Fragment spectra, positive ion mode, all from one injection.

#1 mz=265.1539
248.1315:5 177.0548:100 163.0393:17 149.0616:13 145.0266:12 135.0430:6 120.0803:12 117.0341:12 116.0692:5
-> Formula C14H20N2O3, ion [M+H]+. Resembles Feruloylputrescine (COc1cc(C=CC(=O)NCCCCN)ccc1O) but not peak for peak; possibly an isomer. Elutes at 158 s.
Peak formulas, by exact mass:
117.0341 = C8H5O+
135.0430 = C8H7O2+
163.0393 = C9H7O3+
177.0548 = C10H9O3+ (loss of C4H12N2)

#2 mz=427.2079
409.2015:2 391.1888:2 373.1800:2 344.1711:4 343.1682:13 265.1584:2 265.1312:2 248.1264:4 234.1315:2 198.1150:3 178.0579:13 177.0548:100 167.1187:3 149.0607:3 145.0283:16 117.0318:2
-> Ion C20H31N2O8+, likely [M+H]+ of C20H30N2O8; structure open. Confidence 0.95. Elutes at 109 s.
Peak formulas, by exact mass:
145.0283 = C9H5O2+
177.0548 = C10H9O3+
248.1264 = C14H18NO3+
Candidates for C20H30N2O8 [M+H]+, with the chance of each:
COc1cc(C=CC(=O)NCCCCNCC(=O)C(O)C(O)C(O)CO)ccc1O (in silico) (0.21)
not listed (0.79)

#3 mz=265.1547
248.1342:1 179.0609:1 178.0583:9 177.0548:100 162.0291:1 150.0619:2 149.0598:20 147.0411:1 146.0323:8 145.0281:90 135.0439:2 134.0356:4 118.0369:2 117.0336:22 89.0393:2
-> [M+H]+ of Feruloylputrescine (C14H20N2O3); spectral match. COc1cc(C=CC(=O)NCCCCN)ccc1O. Elutes at 114 s.
Peak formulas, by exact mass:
89.0393 = C7H5+
117.0336 = C8H5O+
135.0439 = C8H7O2+
145.0281 = C9H5O2+
149.0598 = C9H9O2+ from *C=Cc1ccc(O)c(OC)c1
177.0548 = C10H9O3+ feruloyl acylium

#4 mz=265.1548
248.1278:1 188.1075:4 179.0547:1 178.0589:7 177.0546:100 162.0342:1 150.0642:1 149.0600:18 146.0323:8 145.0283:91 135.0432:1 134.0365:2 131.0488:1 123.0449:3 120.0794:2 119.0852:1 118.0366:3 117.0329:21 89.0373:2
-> Feruloylputrescine, C14H20N2O3, [M+H]+, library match (level 2). SMILES c1cc(C=CC(=O)NCCCCN)cc(OC)c1O. Elutes at 110 s.
Peak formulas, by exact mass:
117.0329 = C8H5O+
135.0432 = C8H7O2+
145.0283 = C9H5O2+
149.0600 = C9H9O2+ from *C=Cc1ccc(O)c(OC)c1
177.0546 = C10H9O3+ feruloyl acylium
248.1278 = C14H18NO3+ (loss of NH3)

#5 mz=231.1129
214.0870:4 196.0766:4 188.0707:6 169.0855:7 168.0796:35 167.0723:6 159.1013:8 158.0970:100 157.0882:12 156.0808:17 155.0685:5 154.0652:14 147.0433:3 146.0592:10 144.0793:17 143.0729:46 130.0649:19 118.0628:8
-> [M+H]+ of Tetrahydroharman-3-carboxylic acid (C13H14N2O2); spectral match. CC1NC(C(=O)O)Cc2c1[nH]c1ccccc21 No standard was run, so an isomer is possible. Elutes at 109 s.
Peak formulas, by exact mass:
130.0649 = C9H8N+ indolylmethyl (quinolinium)
143.0729 = C10H9N+•
146.0592 = C9H8NO+ (loss of C4H7NO)
154.0652 = C11H8N+ (loss of C2H7NO2)
156.0808 = C11H10N+ (loss of C2H5NO2)
157.0882 = C11H11N+•
168.0796 = C12H10N+ (loss of CH5NO2)
188.0707 = C11H10NO2+ (loss of C2H5N)

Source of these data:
Source given for the study: food metagenome
MS platform: maXis
Setting: solid material, frozen
Food category: food_source_plant
Method: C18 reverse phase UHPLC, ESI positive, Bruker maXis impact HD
Material: Hot_pepper_sauce
Extract: ethanol-water (19:1)
Study: GFOP - Food - Beverage - Data set 1
